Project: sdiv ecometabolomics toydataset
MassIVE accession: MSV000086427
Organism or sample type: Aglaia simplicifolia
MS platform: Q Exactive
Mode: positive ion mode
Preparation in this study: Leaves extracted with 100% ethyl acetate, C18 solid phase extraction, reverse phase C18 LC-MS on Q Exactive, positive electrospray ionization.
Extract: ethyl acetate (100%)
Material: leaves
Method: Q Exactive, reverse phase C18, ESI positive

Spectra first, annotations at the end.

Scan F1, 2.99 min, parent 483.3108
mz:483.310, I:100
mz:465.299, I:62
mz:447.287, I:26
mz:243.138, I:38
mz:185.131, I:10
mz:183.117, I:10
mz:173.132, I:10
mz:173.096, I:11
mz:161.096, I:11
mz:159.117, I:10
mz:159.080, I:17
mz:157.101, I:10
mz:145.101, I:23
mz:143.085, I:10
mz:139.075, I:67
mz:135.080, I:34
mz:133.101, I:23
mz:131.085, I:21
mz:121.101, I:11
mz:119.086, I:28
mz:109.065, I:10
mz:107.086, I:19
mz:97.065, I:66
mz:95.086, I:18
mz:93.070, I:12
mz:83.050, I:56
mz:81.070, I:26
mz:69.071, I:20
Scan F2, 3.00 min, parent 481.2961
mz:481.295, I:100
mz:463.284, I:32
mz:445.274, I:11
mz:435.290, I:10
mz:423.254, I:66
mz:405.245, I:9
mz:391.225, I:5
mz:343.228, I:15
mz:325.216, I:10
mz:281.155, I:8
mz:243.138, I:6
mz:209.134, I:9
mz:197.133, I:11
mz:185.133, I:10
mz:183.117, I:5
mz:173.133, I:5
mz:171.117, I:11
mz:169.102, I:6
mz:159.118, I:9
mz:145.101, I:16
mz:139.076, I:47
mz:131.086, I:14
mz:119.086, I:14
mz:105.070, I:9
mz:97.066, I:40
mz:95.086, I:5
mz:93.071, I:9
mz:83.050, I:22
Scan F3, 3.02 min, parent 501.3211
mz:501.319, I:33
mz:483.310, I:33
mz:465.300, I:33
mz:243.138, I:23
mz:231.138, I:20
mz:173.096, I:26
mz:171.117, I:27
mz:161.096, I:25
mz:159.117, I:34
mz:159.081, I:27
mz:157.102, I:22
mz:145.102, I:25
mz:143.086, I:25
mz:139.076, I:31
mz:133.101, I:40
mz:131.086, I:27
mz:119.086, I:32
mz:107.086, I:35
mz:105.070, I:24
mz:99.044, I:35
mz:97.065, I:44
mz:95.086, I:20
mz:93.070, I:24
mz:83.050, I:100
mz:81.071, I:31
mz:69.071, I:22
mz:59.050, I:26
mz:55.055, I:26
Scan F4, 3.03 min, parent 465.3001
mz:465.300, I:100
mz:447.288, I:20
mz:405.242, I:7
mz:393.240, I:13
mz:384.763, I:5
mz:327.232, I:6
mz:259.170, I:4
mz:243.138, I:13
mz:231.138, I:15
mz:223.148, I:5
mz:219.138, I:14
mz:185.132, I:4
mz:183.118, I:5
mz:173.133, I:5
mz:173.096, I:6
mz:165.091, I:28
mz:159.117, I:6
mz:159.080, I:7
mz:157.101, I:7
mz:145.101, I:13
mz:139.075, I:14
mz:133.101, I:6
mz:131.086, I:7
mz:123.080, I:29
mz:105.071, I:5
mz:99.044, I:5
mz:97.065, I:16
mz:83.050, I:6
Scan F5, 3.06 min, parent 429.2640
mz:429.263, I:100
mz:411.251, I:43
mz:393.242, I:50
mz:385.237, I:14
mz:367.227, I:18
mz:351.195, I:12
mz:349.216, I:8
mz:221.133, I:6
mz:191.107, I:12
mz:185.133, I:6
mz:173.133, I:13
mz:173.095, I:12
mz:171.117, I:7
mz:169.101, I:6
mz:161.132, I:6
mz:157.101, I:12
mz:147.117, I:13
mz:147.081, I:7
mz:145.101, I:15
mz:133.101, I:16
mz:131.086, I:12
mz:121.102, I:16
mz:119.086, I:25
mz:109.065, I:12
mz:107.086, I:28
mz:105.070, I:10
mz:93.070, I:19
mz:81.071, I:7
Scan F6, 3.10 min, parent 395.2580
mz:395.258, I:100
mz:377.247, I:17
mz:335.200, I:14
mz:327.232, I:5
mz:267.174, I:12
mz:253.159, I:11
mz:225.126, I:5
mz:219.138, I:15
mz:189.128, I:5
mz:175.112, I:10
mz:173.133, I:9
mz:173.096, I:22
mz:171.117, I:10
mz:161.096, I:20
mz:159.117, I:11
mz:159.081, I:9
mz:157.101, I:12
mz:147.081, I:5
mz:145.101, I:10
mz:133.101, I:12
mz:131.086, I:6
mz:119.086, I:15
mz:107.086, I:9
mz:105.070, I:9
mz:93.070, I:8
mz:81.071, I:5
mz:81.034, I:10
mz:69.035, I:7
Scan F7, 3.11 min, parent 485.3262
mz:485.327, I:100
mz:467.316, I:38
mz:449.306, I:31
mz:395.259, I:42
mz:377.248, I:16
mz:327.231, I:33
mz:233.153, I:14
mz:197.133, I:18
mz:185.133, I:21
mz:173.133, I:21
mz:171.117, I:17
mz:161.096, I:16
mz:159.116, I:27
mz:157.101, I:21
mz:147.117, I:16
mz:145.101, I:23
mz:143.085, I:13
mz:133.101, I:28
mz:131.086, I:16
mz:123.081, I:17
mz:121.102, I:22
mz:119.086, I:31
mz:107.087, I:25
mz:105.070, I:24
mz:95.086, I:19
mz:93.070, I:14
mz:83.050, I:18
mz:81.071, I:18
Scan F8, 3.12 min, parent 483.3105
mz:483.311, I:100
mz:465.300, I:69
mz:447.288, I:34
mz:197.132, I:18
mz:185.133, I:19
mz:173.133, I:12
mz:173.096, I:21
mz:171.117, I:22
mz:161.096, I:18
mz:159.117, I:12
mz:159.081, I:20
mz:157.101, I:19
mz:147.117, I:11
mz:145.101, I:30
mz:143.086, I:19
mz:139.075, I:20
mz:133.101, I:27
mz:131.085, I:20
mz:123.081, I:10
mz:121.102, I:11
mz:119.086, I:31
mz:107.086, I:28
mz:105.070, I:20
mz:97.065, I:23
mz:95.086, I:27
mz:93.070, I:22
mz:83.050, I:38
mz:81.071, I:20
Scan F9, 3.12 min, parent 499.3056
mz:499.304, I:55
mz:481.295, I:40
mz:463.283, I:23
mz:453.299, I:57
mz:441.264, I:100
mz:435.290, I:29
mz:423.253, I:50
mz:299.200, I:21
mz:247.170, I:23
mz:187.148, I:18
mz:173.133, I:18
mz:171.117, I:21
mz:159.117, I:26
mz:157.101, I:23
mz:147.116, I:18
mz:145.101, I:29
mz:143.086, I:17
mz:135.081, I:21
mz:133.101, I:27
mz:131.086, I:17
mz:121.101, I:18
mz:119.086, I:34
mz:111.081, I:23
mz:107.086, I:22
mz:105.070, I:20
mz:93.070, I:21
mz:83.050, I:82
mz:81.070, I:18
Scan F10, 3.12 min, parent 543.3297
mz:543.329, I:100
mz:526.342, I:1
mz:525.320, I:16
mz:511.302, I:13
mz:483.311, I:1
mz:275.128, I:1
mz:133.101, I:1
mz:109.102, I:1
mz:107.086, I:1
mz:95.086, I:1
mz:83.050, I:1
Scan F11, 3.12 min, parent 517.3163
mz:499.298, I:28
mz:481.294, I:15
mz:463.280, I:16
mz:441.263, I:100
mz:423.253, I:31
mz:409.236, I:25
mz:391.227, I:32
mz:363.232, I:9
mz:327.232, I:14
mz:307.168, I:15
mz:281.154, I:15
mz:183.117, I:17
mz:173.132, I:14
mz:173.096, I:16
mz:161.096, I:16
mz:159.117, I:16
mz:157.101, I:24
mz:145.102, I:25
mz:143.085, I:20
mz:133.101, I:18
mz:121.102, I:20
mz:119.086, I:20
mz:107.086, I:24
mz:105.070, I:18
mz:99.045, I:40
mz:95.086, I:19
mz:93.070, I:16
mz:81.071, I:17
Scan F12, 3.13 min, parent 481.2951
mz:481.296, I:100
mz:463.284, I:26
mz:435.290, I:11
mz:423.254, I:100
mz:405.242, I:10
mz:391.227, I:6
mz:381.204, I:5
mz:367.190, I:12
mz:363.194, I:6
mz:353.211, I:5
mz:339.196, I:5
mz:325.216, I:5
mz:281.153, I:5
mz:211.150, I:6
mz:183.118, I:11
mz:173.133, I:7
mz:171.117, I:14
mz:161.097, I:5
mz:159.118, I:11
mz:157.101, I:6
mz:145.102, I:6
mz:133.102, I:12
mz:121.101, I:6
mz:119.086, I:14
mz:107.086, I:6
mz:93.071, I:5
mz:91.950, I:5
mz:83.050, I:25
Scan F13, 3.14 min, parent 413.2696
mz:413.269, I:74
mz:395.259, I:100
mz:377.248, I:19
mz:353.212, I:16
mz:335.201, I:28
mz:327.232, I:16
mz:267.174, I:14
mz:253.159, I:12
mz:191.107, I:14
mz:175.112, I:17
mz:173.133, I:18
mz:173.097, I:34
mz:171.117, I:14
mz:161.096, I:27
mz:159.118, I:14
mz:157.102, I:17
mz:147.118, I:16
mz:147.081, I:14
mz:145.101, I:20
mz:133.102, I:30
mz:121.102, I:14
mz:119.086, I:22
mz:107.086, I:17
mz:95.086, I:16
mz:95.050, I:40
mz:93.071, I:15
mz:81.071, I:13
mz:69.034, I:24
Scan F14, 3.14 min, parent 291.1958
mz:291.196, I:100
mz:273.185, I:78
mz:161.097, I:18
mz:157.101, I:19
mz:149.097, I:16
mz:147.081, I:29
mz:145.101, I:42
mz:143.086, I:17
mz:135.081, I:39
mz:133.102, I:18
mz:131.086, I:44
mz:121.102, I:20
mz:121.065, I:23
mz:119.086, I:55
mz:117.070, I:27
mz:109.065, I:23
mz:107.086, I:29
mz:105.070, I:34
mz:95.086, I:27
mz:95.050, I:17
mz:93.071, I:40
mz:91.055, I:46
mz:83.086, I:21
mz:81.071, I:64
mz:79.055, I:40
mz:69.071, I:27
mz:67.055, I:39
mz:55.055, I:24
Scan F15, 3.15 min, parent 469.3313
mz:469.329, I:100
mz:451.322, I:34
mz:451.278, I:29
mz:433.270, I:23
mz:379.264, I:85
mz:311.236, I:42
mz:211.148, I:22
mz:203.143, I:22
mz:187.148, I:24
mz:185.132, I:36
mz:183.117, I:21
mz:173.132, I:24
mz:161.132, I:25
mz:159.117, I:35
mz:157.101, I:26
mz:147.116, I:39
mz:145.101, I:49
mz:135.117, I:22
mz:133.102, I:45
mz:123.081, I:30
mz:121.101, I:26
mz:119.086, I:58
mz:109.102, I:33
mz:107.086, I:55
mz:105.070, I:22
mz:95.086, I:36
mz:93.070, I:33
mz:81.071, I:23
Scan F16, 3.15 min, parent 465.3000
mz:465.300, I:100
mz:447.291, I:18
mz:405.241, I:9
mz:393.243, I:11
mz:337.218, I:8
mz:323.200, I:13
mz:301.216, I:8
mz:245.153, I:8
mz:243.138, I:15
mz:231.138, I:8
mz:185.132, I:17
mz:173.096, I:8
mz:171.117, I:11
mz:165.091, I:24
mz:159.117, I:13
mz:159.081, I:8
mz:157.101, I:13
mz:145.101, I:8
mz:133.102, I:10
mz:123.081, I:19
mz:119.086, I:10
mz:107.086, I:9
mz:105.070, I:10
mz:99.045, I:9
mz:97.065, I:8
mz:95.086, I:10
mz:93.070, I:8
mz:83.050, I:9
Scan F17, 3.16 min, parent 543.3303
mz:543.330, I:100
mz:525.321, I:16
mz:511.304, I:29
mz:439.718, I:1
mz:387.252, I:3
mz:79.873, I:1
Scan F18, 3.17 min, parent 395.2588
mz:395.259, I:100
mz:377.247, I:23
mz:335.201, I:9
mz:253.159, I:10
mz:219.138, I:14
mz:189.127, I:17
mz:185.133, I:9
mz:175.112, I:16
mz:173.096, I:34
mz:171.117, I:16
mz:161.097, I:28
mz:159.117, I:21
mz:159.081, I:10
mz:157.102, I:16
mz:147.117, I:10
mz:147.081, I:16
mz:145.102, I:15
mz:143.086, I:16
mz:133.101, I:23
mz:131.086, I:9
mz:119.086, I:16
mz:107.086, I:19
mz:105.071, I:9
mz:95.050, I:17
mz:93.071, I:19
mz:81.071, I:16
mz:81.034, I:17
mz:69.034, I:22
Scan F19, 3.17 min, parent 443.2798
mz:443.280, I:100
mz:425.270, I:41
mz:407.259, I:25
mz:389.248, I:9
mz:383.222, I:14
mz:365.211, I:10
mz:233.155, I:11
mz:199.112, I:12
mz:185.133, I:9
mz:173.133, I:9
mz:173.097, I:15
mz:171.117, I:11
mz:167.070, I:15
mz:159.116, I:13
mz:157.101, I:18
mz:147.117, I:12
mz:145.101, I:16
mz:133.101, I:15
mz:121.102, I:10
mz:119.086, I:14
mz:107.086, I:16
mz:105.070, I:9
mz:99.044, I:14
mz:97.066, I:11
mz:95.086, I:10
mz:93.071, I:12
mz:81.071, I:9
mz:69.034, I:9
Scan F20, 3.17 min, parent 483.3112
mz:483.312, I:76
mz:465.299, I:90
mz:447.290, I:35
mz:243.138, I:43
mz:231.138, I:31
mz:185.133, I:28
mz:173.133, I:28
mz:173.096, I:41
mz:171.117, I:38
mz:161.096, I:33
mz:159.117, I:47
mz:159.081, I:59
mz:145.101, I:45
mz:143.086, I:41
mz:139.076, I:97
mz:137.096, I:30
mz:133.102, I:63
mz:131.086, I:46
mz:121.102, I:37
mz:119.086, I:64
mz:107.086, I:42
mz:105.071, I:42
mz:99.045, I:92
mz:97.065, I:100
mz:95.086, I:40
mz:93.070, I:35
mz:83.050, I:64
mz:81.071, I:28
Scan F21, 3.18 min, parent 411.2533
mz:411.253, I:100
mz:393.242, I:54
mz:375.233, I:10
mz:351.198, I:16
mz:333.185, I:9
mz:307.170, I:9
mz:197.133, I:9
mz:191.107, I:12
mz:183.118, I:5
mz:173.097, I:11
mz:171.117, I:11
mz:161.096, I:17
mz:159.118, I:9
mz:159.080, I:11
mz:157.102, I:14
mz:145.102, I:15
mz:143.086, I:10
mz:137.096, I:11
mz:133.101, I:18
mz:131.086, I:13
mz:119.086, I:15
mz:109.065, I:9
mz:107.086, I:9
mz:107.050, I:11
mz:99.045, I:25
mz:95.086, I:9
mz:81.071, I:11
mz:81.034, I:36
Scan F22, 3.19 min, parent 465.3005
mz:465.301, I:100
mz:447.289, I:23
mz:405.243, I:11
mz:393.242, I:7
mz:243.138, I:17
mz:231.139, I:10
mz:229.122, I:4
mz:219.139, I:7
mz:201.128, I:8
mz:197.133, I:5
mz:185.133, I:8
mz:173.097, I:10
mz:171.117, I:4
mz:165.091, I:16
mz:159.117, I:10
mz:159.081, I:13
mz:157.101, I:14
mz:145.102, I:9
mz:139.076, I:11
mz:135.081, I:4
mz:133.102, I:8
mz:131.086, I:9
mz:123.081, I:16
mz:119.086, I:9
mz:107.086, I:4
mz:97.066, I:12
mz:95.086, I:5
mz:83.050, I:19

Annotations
F1 (483.3108): Composition C30H43O5+; not identified further.
Assigned peaks: 483.310: C30H43O5+ precursor; 243.138: C16H19O2+; 183.117: C14H15+; 173.096: C12H13O+; 161.096: C11H13O+; 159.117: C12H15+; 159.080: C11H11O+; 157.101: C12H13+; 145.101: C11H13+; 143.085: C11H11+; 139.075: C8H11O2+; 135.080: C9H11O+; 131.085: C10H11+; 121.101: C9H13+; 119.086: C9H11+; 109.065: C7H9O+; 107.086: C8H11+; 97.065: C6H9O+; 95.086: C7H11+; 93.070: C7H9+; 83.050: C5H7O+; 81.070: C6H9+; 69.071: C5H9+
F2 (481.2961): Composition C30H41O5+; not identified further. Another ion of the same compound would help confirm this.
Assigned peaks: 481.295: C30H41O5+ precursor; 463.284: C30H39O4+; 445.274: C30H37O3+; 435.290: C29H39O3+; 423.254: C27H35O4+; 405.245: C27H33O3+; 343.228: C22H31O3+; 325.216: C22H29O2+; 281.155: C19H21O2+; 243.138: C16H19O2+; 209.134: C16H17+; 197.133: C15H17+; 185.133: C14H17+; 183.117: C14H15+; 173.133: C13H17+; 171.117: C13H15+; 169.102: C13H13+; 159.118: C12H15+; 145.101: C11H13+; 139.076: C8H11O2+; 131.086: C10H11+; 119.086: C9H11+; 105.070: C8H9+; 97.066: C6H9O+; 95.086: C7H11+; 93.071: C7H9+; 83.050: C5H7O+
F3 (501.3211): Composition C30H45O6+; not identified further.
Assigned peaks: 501.319: C30H45O6+ precursor; 483.310: C30H43O5+; 465.300: C30H41O4+; 243.138: C16H19O2+; 231.138: C15H19O2+; 173.096: C12H13O+; 171.117: C13H15+; 161.096: C11H13O+; 159.117: C12H15+; 159.081: C11H11O+; 157.102: C12H13+; 145.102: C11H13+; 143.086: C11H11+; 139.076: C8H11O2+; 131.086: C10H11+; 119.086: C9H11+; 107.086: C8H11+; 105.070: C8H9+; 99.044: C5H7O2+; 97.065: C6H9O+; 95.086: C7H11+; 93.070: C7H9+; 83.050: C5H7O+; 81.071: C6H9+; 69.071: C5H9+; 59.050: C3H7O+; 55.055: C4H7+
F4 (465.3001): Composition C30H41O4+; not identified further.
Assigned peaks: 465.300: C30H41O4+ precursor; 405.242: C27H33O3+; 327.232: C22H31O2+; 259.170: C17H23O2+; 243.138: C16H19O2+; 231.138: C15H19O2+; 219.138: C14H19O2+; 185.132: C14H17+; 183.118: C14H15+; 173.133: C13H17+; 173.096: C12H13O+; 165.091: C10H13O2+; 159.117: C12H15+; 159.080: C11H11O+; 145.101: C11H13+; 139.075: C8H11O2+; 131.086: C10H11+; 123.080: C8H11O+; 105.071: C8H9+; 99.044: C5H7O2+; 97.065: C6H9O+; 83.050: C5H7O+
F5 (429.2640): Composition C26H37O5+; not identified further.
Assigned peaks: 429.263: C26H37O5+ precursor; 393.242: C26H33O3+; 367.227: C24H31O3+; 349.216: C24H29O2+; 221.133: C17H17+; 191.107: C12H15O2+; 185.133: C14H17+; 173.133: C13H17+; 171.117: C13H15+; 169.101: C13H13+; 161.132: C12H17+; 157.101: C12H13+; 147.117: C11H15+; 147.081: C10H11O+; 145.101: C11H13+; 131.086: C10H11+; 121.102: C9H13+; 119.086: C9H11+; 109.065: C7H9O+; 107.086: C8H11+; 105.070: C8H9+; 93.070: C7H9+; 81.071: C6H9+
F6 (395.2580): Composition C26H35O3+; not identified further.
Assigned peaks: 395.258: C26H35O3+ precursor; 377.247: C26H33O2+; 335.200: C23H27O2+; 327.232: C22H31O2+; 253.159: C18H21O+; 219.138: C14H19O2+; 189.128: C13H17O+; 175.112: C12H15O+; 173.133: C13H17+; 173.096: C12H13O+; 171.117: C13H15+; 161.096: C11H13O+; 159.117: C12H15+; 159.081: C11H11O+; 157.101: C12H13+; 147.081: C10H11O+; 145.101: C11H13+; 131.086: C10H11+; 119.086: C9H11+; 107.086: C8H11+; 105.070: C8H9+; 93.070: C7H9+; 81.071: C6H9+; 81.034: C5H5O+; 69.035: C4H5O+
F7 (485.3262): Composition C30H45O5+; not identified further.
Assigned peaks: 485.327: C30H45O5+ precursor; 467.316: C30H43O4+; 449.306: C30H41O3+; 395.259: C26H35O3+; 197.133: C15H17+; 185.133: C14H17+; 173.133: C13H17+; 171.117: C13H15+; 161.096: C11H13O+; 157.101: C12H13+; 147.117: C11H15+; 145.101: C11H13+; 143.085: C11H11+; 131.086: C10H11+; 123.081: C8H11O+; 121.102: C9H13+; 119.086: C9H11+; 107.087: C8H11+; 105.070: C8H9+; 95.086: C7H11+; 93.070: C7H9+; 83.050: C5H7O+; 81.071: C6H9+
F8 (483.3105): Composition C30H43O5+; not identified further.
Assigned peaks: 483.311: C30H43O5+ precursor; 465.300: C30H41O4+; 197.132: C15H17+; 185.133: C14H17+; 173.133: C13H17+; 173.096: C12H13O+; 171.117: C13H15+; 161.096: C11H13O+; 159.117: C12H15+; 159.081: C11H11O+; 157.101: C12H13+; 147.117: C11H15+; 145.101: C11H13+; 143.086: C11H11+; 139.075: C8H11O2+; 131.085: C10H11+; 123.081: C8H11O+; 121.102: C9H13+; 119.086: C9H11+; 107.086: C8H11+; 105.070: C8H9+; 97.065: C6H9O+; 95.086: C7H11+; 93.070: C7H9+; 83.050: C5H7O+; 81.071: C6H9+
F9 (499.3056): Composition C30H43O6+; not identified further.
Assigned peaks: 499.304: C30H43O6+ precursor; 481.295: C30H41O5+; 441.264: C27H37O5+; 435.290: C29H39O3+; 423.253: C27H35O4+; 247.170: C16H23O2+; 187.148: C14H19+; 173.133: C13H17+; 171.117: C13H15+; 159.117: C12H15+; 157.101: C12H13+; 145.101: C11H13+; 143.086: C11H11+; 135.081: C9H11O+; 131.086: C10H11+; 121.101: C9H13+; 119.086: C9H11+; 111.081: C7H11O+; 107.086: C8H11+; 105.070: C8H9+; 93.070: C7H9+; 83.050: C5H7O+; 81.070: C6H9+
F10 (543.3297): C30H48NaO7+; most likely C30H48O7 as [M+Na]+. No structure assigned.
Assigned peaks: 543.329: C30H48NaO7+ precursor; 525.320: C30H46NaO6+; 511.302: C29H44NaO6+; 275.128: C16H19O4+; 109.102: C8H13+; 107.086: C8H11+; 95.086: C7H11+; 83.050: C5H7O+
Ranked candidates for C30H48O7 [M+Na]+: Cucurbitacin IIb, CC(C)(O)CCC(=O)C(C)(O)C1C(O)CC2(C)C3CC=C4C(CC(O)C(O)C4(C)C)C3(C)C(=O)CC12C: 34%; COC(=O)CCC1(C)C(C(C)(C)O)CC(O)C2(C)C1CC=C1C3CC(C)(CO)CCC3(O)C(=O)CC12C: 5%; not listed: 61%
F11 (517.3163): Composition C30H45O7+; not identified further. Another ion of the same compound would help confirm this.
Assigned peaks: 481.294: C30H41O5+; 441.263: C27H37O5+; 423.253: C27H35O4+; 327.232: C22H31O2+; 281.154: C19H21O2+; 183.117: C14H15+; 173.096: C12H13O+; 161.096: C11H13O+; 159.117: C12H15+; 157.101: C12H13+; 145.102: C11H13+; 143.085: C11H11+; 121.102: C9H13+; 119.086: C9H11+; 107.086: C8H11+; 105.070: C8H9+; 99.045: C5H7O2+; 95.086: C7H11+; 93.070: C7H9+; 81.071: C6H9+
F12 (481.2951): Best ion formula, uncertain: C30H41O5+.
Assigned peaks: 481.296: C30H41O5+ precursor; 463.284: C30H39O4+; 435.290: C29H39O3+; 423.254: C27H35O4+; 405.242: C27H33O3+; 391.227: C26H31O3+; 367.190: C23H27O4+; 353.211: C23H29O3+; 339.196: C22H27O3+; 325.216: C22H29O2+; 281.153: C19H21O2+; 183.118: C14H15+; 173.133: C13H17+; 171.117: C13H15+; 161.097: C11H13O+; 159.118: C12H15+; 157.101: C12H13+; 145.102: C11H13+; 121.101: C9H13+; 119.086: C9H11+; 107.086: C8H11+; 93.071: C7H9+; 83.050: C5H7O+
F13 (413.2696): Composition C26H37O4+; not identified further.
Assigned peaks: 413.269: C26H37O4+ precursor; 395.259: C26H35O3+; 377.248: C26H33O2+; 353.212: C23H29O3+; 335.201: C23H27O2+; 327.232: C22H31O2+; 267.174: C19H23O+; 253.159: C18H21O+; 191.107: C12H15O2+; 175.112: C12H15O+; 173.133: C13H17+; 173.097: C12H13O+; 171.117: C13H15+; 161.096: C11H13O+; 159.118: C12H15+; 157.102: C12H13+; 147.118: C11H15+; 147.081: C10H11O+; 145.101: C11H13+; 121.102: C9H13+; 119.086: C9H11+; 107.086: C8H11+; 95.086: C7H11+; 95.050: C6H7O+; 93.071: C7H9+; 81.071: C6H9+; 69.034: C4H5O+
F14 (291.1958): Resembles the [M+H-2H2O]+ spectrum of FA 18:2;O3 (m/z 293.2111); the precursor differs by -H2. Ion formula C18H27O3+. The scaffold is a hypothesis.
Assigned peaks: 291.196: C18H27O3+ precursor; 273.185: C18H25O2+; 161.097: C11H13O+; 157.101: C12H13+; 149.097: C10H13O+; 147.081: C10H11O+; 145.101: C11H13+; 143.086: C11H11+; 135.081: C9H11O+; 131.086: C10H11+; 121.102: C9H13+; 121.065: C8H9O+; 119.086: C9H11+; 117.070: C9H9+; 109.065: C7H9O+; 107.086: C8H11+; 105.070: C8H9+; 95.086: C7H11+; 95.050: C6H7O+; 93.071: C7H9+; 91.055: C7H7+; 83.086: C6H11+; 81.071: C6H9+; 79.055: C6H7+; 69.071: C5H9+; 67.055: C5H7+; 55.055: C4H7+
F15 (469.3313): Unassigned.
F16 (465.3000): Composition C30H41O4+; not identified further.
Assigned peaks: 465.300: C30H41O4+ precursor; 447.291: C30H39O3+; 393.243: C26H33O3+; 337.218: C23H29O2+; 301.216: C20H29O2+; 231.138: C15H19O2+; 185.132: C14H17+; 173.096: C12H13O+; 171.117: C13H15+; 165.091: C10H13O2+; 159.117: C12H15+; 159.081: C11H11O+; 157.101: C12H13+; 145.101: C11H13+; 123.081: C8H11O+; 119.086: C9H11+; 107.086: C8H11+; 105.070: C8H9+; 99.045: C5H7O2+; 97.065: C6H9O+; 95.086: C7H11+; 93.070: C7H9+; 83.050: C5H7O+
F17 (543.3303): Composition C30H48NaO7+; not identified further.
Assigned peaks: 543.330: C30H48NaO7+ precursor; 525.321: C30H46NaO6+; 511.304: C29H44NaO6+; 387.252: C22H36NaO4+
F18 (395.2588): Composition C26H35O3+; not identified further.
Assigned peaks: 395.259: C26H35O3+ precursor; 335.201: C23H27O2+; 253.159: C18H21O+; 189.127: C13H17O+; 185.133: C14H17+; 175.112: C12H15O+; 173.096: C12H13O+; 171.117: C13H15+; 161.097: C11H13O+; 159.117: C12H15+; 159.081: C11H11O+; 157.102: C12H13+; 147.117: C11H15+; 147.081: C10H11O+; 145.102: C11H13+; 143.086: C11H11+; 131.086: C10H11+; 119.086: C9H11+; 107.086: C8H11+; 105.071: C8H9+; 95.050: C6H7O+; 93.071: C7H9+; 81.071: C6H9+; 81.034: C5H5O+; 69.034: C4H5O+
F19 (443.2798): Composition C27H39O5+; not identified further.
Assigned peaks: 443.280: C27H39O5+ precursor; 425.270: C27H37O4+; 407.259: C27H35O3+; 389.248: C27H33O2+; 383.222: C24H31O4+; 365.211: C24H29O3+; 233.155: C15H21O2+; 199.112: C14H15O+; 185.133: C14H17+; 173.133: C13H17+; 173.097: C12H13O+; 171.117: C13H15+; 167.070: C9H11O3+; 159.116: C12H15+; 157.101: C12H13+; 147.117: C11H15+; 145.101: C11H13+; 121.102: C9H13+; 119.086: C9H11+; 107.086: C8H11+; 105.070: C8H9+; 99.044: C5H7O2+; 97.066: C6H9O+; 95.086: C7H11+; 93.071: C7H9+; 81.071: C6H9+; 69.034: C4H5O+
F20 (483.3112): Composition C30H43O5+; not identified further.
Assigned peaks: 483.312: C30H43O5+ precursor; 447.290: C30H39O3+; 243.138: C16H19O2+; 231.138: C15H19O2+; 185.133: C14H17+; 173.133: C13H17+; 173.096: C12H13O+; 171.117: C13H15+; 161.096: C11H13O+; 159.117: C12H15+; 159.081: C11H11O+; 145.101: C11H13+; 143.086: C11H11+; 139.076: C8H11O2+; 137.096: C9H13O+; 131.086: C10H11+; 121.102: C9H13+; 119.086: C9H11+; 107.086: C8H11+; 105.071: C8H9+; 99.045: C5H7O2+; 97.065: C6H9O+; 95.086: C7H11+; 93.070: C7H9+; 83.050: C5H7O+; 81.071: C6H9+
F21 (411.2533): Composition C26H35O4+; not identified further.
Assigned peaks: 411.253: C26H35O4+ precursor; 393.242: C26H33O3+; 375.233: C26H31O2+; 351.198: C23H27O3+; 333.185: C23H25O2+; 307.170: C21H23O2+; 197.133: C15H17+; 191.107: C12H15O2+; 183.118: C14H15+; 173.097: C12H13O+; 171.117: C13H15+; 161.096: C11H13O+; 159.118: C12H15+; 159.080: C11H11O+; 157.102: C12H13+; 145.102: C11H13+; 143.086: C11H11+; 137.096: C9H13O+; 131.086: C10H11+; 119.086: C9H11+; 109.065: C7H9O+; 107.086: C8H11+; 107.050: C7H7O+; 99.045: C5H7O2+; 95.086: C7H11+; 81.071: C6H9+; 81.034: C5H5O+
F22 (465.3005): Composition C30H41O4+; not identified further. Possibly an in-source product of F20.
Assigned peaks: 465.301: C30H41O4+ precursor; 447.289: C30H39O3+; 405.243: C27H33O3+; 393.242: C26H33O3+; 243.138: C16H19O2+; 231.139: C15H19O2+; 219.139: C14H19O2+; 201.128: C14H17O+; 197.133: C15H17+; 185.133: C14H17+; 173.097: C12H13O+; 171.117: C13H15+; 165.091: C10H13O2+; 159.117: C12H15+; 159.081: C11H11O+; 157.101: C12H13+; 145.102: C11H13+; 139.076: C8H11O2+; 135.081: C9H11O+; 131.086: C10H11+; 123.081: C8H11O+; 119.086: C9H11+; 107.086: C8H11+; 97.066: C6H9O+; 95.086: C7H11+; 83.050: C5H7O+
